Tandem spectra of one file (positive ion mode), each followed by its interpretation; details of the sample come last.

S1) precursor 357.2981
[{55.055, 165} "C4H7+"; {67.055, 506} "C5H7+"; {69.070, 519} "C5H9+"; {79.055, 139} "C6H7+"; {81.070, 609} "C6H9+"; {83.086, 411} "C6H11+"; {93.070, 222} "C7H9+"; {95.086, 750} "C7H11+"; {97.065, 178} "C6H9O+"; {97.101, 341} "C7H13+"; {107.086, 273} "C8H11+"; {109.101, 437} "C8H13+"; {121.101, 999} "C9H13+"; {123.117, 182} "C9H15+"; {135.116, 824} "C10H15+"; {136.120, 78}; {149.132, 394} "C11H17+"; {163.148, 125} "C12H19+"; {247.242, 573} "C18H31+"; {265.252, 474} "C18H33O+ (C3H8O3 lost)"; {339.288, 402} "C21H39O3+ (H2O lost)"; {340.291, 72}]
Result: [M+H]+ of MG 18:1, C21H40O4. It comes off at 679 s.

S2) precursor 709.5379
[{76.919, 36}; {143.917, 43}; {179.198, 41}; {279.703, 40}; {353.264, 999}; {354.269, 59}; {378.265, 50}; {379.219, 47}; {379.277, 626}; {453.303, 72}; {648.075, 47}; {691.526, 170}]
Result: Unassigned. It comes off at 683 s.

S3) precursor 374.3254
[{57.071, 193}; {67.055, 357}; {69.070, 458}; {71.086, 90} "C5H11+"; {81.070, 567} "C6H9+"; {83.086, 416} "C6H11+"; {93.070, 115} "C7H9+"; {95.086, 866} "C7H11+"; {97.101, 365} "C7H13+"; {107.086, 102} "C8H11+"; {109.101, 506} "C8H13+"; {111.117, 198} "C8H15+"; {121.101, 721} "C9H13+"; {123.117, 234} "C9H15+"; {135.117, 713} "C10H15+"; {149.132, 424} "C11H17+"; {163.148, 94} "C12H19+"; {247.242, 718} "C18H31+"; {248.246, 89}; {265.252, 999} "C18H33O+"; {266.257, 102}; {339.287, 679}]
Result: [M+NH4]+ of C21H40O4. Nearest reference: MG 18:1; the fit is partial. It comes off at 692 s.

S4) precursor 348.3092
[{57.071, 222}; {67.055, 178}; {69.070, 145}; {71.086, 242} "C5H11+"; {75.027, 106}; {81.070, 411} "C6H9+"; {83.086, 293} "C6H11+"; {85.102, 151} "C6H13+"; {93.037, 34}; {95.086, 587} "C7H11+"; {97.101, 161} "C7H13+"; {109.101, 323} "C8H13+"; {111.117, 44} "C8H15+"; {123.117, 178} "C9H15+"; {137.132, 81} "C10H17+"; {221.226, 42}; {230.211, 41}; {239.236, 104} "C16H31O+"; {257.247, 158} "C16H33O2+ (C3H9NO2 lost)"; {305.231, 52}; {313.272, 999} "C19H37O3+ (H2O + NH3 lost)"; {314.276, 164}]
Result: [M+NH4]+ of C19H38O4. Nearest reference: MG 16:0; the fit is partial. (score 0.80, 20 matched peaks). It comes off at 692 s.

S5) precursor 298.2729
[{55.055, 205} "C4H7+"; {57.071, 933} "C4H9+"; {67.055, 338} "C5H7+"; {69.071, 446} "C5H9+"; {71.086, 668} "C5H11+"; {81.070, 536} "C6H9+"; {83.086, 419} "C6H11+"; {85.102, 358} "C6H13+"; {89.060, 510}; {93.070, 79} "C7H9+"; {95.086, 999} "C7H11+"; {97.101, 236} "C7H13+"; {103.076, 513} "C5H11O2+"; {107.086, 70} "C8H11+"; {109.101, 399} "C8H13+"; {117.091, 89} "C6H13O2+"; {121.102, 63} "C9H13+"; {123.117, 114} "C9H15+"; {135.117, 71} "C10H15+"; {211.148, 78}; {253.194, 312}; {257.247, 942} "C16H33O2+ (C2H3N lost)"]
Result: The ion is C18H36NO2+. It comes off at 692 s.

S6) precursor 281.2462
[{55.055, 317} "C4H7+"; {67.055, 342} "C5H7+"; {69.070, 999} "C5H9+"; {81.070, 698} "C6H9+"; {83.086, 806} "C6H11+"; {95.086, 746} "C7H11+"; {97.101, 868} "C7H13+"; {107.086, 266} "C8H11+"; {109.101, 450} "C8H13+"; {111.117, 266} "C8H15+"; {119.085, 357} "C9H11+"; {121.101, 253} "C9H13+"; {123.116, 238} "C9H15+"; {133.101, 503} "C10H13+"; {135.117, 257} "C10H15+"; {147.116, 414} "C11H15+"; {149.023, 417}; {149.132, 318} "C11H17+"; {150.026, 389}; {161.132, 372}; {175.148, 300}; {245.226, 570} "C18H29+ (2 H2O lost)"]
Result: The ion is C18H33O2+. It comes off at 693 s.

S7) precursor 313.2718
[{55.055, 67} "C4H7+"; {57.034, 125} "C3H5O+"; {57.071, 480} "C4H9+"; {67.055, 202} "C5H7+"; {69.070, 141} "C5H9+"; {71.086, 380} "C5H11+"; {81.070, 325} "C6H9+"; {83.086, 239} "C6H11+"; {85.102, 200} "C6H13+"; {89.060, 100}; {91.054, 700} "C7H7+"; {92.058, 22}; {95.086, 590} "C7H11+"; {97.102, 123} "C7H13+"; {103.075, 34} "C5H11O2+"; {109.101, 278} "C8H13+"; {123.116, 133} "C9H15+"; {137.132, 23}; {149.023, 342}; {239.236, 22}; {257.246, 170} "C16H33O2+ (C3H4O lost)"; {313.272, 999} "precursor"]
Result: The ion is C19H37O3+. Likely class: Glycerolipids. It comes off at 694 s.

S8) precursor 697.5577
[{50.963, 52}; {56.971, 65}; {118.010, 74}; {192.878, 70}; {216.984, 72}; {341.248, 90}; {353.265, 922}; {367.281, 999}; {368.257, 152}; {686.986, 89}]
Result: Not annotated. It comes off at 703 s.

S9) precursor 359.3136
[{55.055, 34} "C4H7+"; {57.034, 40} "C3H5O+"; {57.071, 524} "C4H9+"; {67.055, 357} "C5H7+"; {69.070, 273} "C5H9+"; {71.086, 502} "C5H11+"; {75.045, 41} "C3H7O2+"; {81.070, 654} "C6H9+"; {83.086, 331} "C6H11+"; {85.102, 328} "C6H13+"; {89.060, 43}; {95.086, 999} "C7H11+"; {96.089, 63}; {97.101, 360} "C7H13+"; {109.101, 486} "C8H13+"; {111.117, 118} "C8H15+"; {123.117, 211} "C9H15+"; {137.132, 71} "C10H17+"; {285.278, 84} "C18H37O2+ (C3H6O2 lost)"; {341.303, 428} "C21H41O3+ (H2O lost)"; {342.307, 74}]
Result: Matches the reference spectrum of MG 18:0: C21H42O4, ion [M+H]+. It comes off at 729 s.

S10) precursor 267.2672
[{55.055, 111} "C4H7+"; {57.071, 574} "C4H9+"; {67.055, 498} "C5H7+"; {69.070, 262} "C5H9+"; {71.086, 376} "C5H11+"; {81.070, 614} "C6H9+"; {83.086, 238} "C6H11+"; {85.102, 160} "C6H13+"; {95.086, 999} "C7H11+"; {97.101, 240} "C7H13+"; {98.985, 73}; {109.101, 449} "C8H13+"; {111.117, 69} "C8H15+"; {123.117, 74} "C9H15+"; {148.813, 45}; {162.168, 33}]
Result: The ion is C18H35O+. It comes off at 732 s.

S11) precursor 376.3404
[{55.055, 40}; {57.071, 261}; {67.055, 184}; {69.070, 200}; {71.086, 278} "C5H11+"; {75.044, 32} "C3H7O2+"; {81.070, 450} "C6H9+"; {83.086, 232} "C6H11+"; {85.102, 178} "C6H13+"; {95.086, 632} "C7H11+"; {96.089, 33}; {97.101, 307} "C7H13+"; {109.101, 354} "C8H13+"; {111.117, 124} "C8H15+"; {123.117, 189} "C9H15+"; {137.132, 83} "C10H17+"; {151.147, 31}; {249.256, 49}; {267.268, 68} "C18H35O+"; {285.278, 135} "C18H37O2+ (C3H9NO2 lost)"; {341.303, 999}; {342.307, 204}]
Result: C21H42O4, seen as [M+NH4]+: MG 18:0. Branching and the place of the chain on the backbone are not determined. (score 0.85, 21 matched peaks). It comes off at 742 s.

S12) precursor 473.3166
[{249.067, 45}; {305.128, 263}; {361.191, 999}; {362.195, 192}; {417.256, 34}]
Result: Unassigned. It comes off at 745 s.

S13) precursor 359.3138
[{55.055, 115} "C4H7+"; {57.034, 60} "C3H5O+"; {57.071, 521} "C4H9+"; {67.055, 328} "C5H7+"; {69.070, 278} "C5H9+"; {71.086, 538} "C5H11+"; {81.070, 624} "C6H9+"; {83.086, 289} "C6H11+"; {85.102, 316} "C6H13+"; {95.086, 999} "C7H11+"; {96.089, 54}; {97.101, 332} "C7H13+"; {103.075, 46} "C5H11O2+"; {109.101, 494} "C8H13+"; {111.117, 110} "C8H15+"; {123.117, 215} "C9H15+"; {137.132, 73} "C10H17+"; {285.278, 88} "C18H37O2+ (C3H6O2 lost)"; {341.303, 394} "C21H41O3+ (H2O lost)"; {342.308, 62}]
Result: [M+H]+ of MG 18:0, C21H42O4; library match, given at the level the spectrum supports. It comes off at 750 s.

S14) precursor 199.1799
[{69.070, 214} "C5H9+"; {72.045, 69} "C3H6NO+"; {74.097, 999} "C4H12N+"; {77.086, 43}; {83.086, 48} "C6H11+"; {90.026, 51}; {100.027, 46}; {100.076, 107} "C5H10NO+ (C6H13N lost)"; {164.832, 50}; {199.180, 559} "precursor"]
Result: C11H23N2O+; most likely C11H22N2O as [M+H]+. No structure assigned. Likely class: Organic carbonic acids and derivatives. It comes off at 779 s.
Candidates for C11H22N2O [M+H]+, with the chance of each: 0.20 3-cyclohexyl-1,1-diethylurea, CCN(CC)C(=O)NC1CCCCC1 | 0.80 something else

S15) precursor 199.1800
[{69.070, 102} "C5H9+"; {72.045, 71} "C3H6NO+"; {74.097, 999} "C4H12N+"; {100.076, 137} "C5H10NO+ (C6H13N lost)"; {110.963, 61}; {113.941, 66}; {199.180, 533} "precursor"]
Result: C11H23N2O+; most likely C11H22N2O as [M+H]+. No structure assigned. It comes off at 801 s.
Candidates for C11H22N2O [M+H]+, with the chance of each: 0.20 3-cyclohexyl-1,1-diethylurea, CCN(CC)C(=O)NC1CCCCC1 | 0.80 something else

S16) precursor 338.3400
[{55.055, 385} "C4H7+"; {57.071, 328} "C4H9+"; {67.055, 405} "C5H7+"; {69.070, 913} "C5H9+"; {81.070, 830} "C6H9+"; {83.086, 744} "C6H11+"; {95.086, 688} "C7H11+"; {97.065, 268} "C6H9O+"; {97.101, 999} "C7H13+"; {100.076, 320} "C5H10NO+"; {109.101, 577} "C8H13+"; {111.081, 321} "C7H11O+"; {111.117, 332} "C8H15+"; {114.091, 475} "C6H12NO+"; {121.101, 539} "C9H13+"; {128.107, 295} "C7H14NO+"; {135.116, 588} "C10H15+"; {149.132, 572} "C11H17+"; {163.148, 267} "C12H19+"; {303.302, 461}; {321.314, 374} "C22H41O+ (NH3 lost)"; {338.339, 489} "precursor"]
Result: FA 22:1 amide, C22H43NO, [M+H]+ (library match). It comes off at 817 s.

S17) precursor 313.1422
[{91.054, 999} "C7H7+"; {149.023, 458} "C8H5O3+"]
Result: The ion is C19H21O4+. It comes off at 826 s.

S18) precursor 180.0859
[{55.055, 185} "C4H7+"; {57.071, 253} "C4H9+"; {69.034, 198} "C4H5O+"; {73.029, 57} "C3H5O2+"; {83.086, 153}; {85.029, 474} "C4H5O2+ (C2H9NO3 lost)"; {89.060, 999} "C4H9O2+ (C2H5NO3 lost)"; {97.029, 48} "C5H5O2+ (CH9NO3 lost)"; {101.096, 87}; {105.034, 49}; {107.070, 520} "C4H11O3+ (C2H3NO2 lost)"; {119.085, 40}; {121.101, 42}; {127.039, 268} "C6H7O3+ (2 H2O + NH3 lost)"; {145.050, 51} "C6H9O4+ (H2O + NH3 lost)"; {163.132, 292}; {167.188, 33}; {180.082, 42}]
Result: The ion is C6H14NO5+. It comes off at 833 s.

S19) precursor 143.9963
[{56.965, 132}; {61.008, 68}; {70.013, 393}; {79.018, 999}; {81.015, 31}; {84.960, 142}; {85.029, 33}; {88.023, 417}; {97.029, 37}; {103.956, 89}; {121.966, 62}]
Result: No annotation. It comes off at 850 s.

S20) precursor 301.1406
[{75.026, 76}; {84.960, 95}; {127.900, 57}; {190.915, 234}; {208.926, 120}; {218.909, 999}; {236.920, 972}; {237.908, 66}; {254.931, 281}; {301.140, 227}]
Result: No confident match or formula. It comes off at 853 s.

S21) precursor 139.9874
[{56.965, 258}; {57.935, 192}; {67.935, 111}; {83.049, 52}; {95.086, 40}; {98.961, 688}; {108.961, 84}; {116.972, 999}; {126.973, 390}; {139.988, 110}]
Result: Not annotated. It comes off at 857 s.

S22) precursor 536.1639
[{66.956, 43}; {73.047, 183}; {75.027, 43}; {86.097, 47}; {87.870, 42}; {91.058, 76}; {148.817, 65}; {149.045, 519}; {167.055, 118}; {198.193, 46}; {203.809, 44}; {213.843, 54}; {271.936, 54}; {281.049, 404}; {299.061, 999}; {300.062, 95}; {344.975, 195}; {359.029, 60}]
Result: Not annotated. It comes off at 864 s.

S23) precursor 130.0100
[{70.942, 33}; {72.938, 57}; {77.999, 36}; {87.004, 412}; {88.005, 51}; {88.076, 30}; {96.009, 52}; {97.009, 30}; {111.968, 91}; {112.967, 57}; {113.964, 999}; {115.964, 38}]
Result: No confident match or formula. It comes off at 866 s.

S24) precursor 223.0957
[{113.964, 234}; {141.958, 211}; {149.023, 999} "C8H5O3+ (C4H10O lost)"; {150.026, 43}; {159.968, 48}; {177.054, 115} "C10H9O3+ (C2H6O lost)"]
Result: Best structure, with high confidence: Diethyl phthalate, CCOC(=O)c1ccccc1C(=O)OCC (C12H14O4, [M+H]+). Likely class: Benzene and substituted derivatives. It comes off at 867 s.
Candidates for C12H14O4 [M+H]+, with the chance of each: 0.95 Diethyl phthalate, CCOC(=O)c1ccccc1C(=O)OCC | 0.05 something else

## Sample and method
The study covers: Bacteria, Fungi
MS platform: Q Exactive Plus
Preparation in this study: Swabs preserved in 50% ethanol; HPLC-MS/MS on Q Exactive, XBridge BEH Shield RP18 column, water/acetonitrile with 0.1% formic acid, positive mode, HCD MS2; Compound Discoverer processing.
Study design: Building material coupons (OSB, MDF, gypsum, mold-resistant gypsum) were naturally inoculated at three locations, then wetted or kept dry at high humidity and swabbed over 30 days. Metabolomics, amplicon sequencing and qPCR were used to follow microbial and metabolic succession.
Setting: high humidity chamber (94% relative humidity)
Material: building material coupon swab
Study: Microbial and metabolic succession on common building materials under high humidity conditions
Keywords: metabolomics, built environment
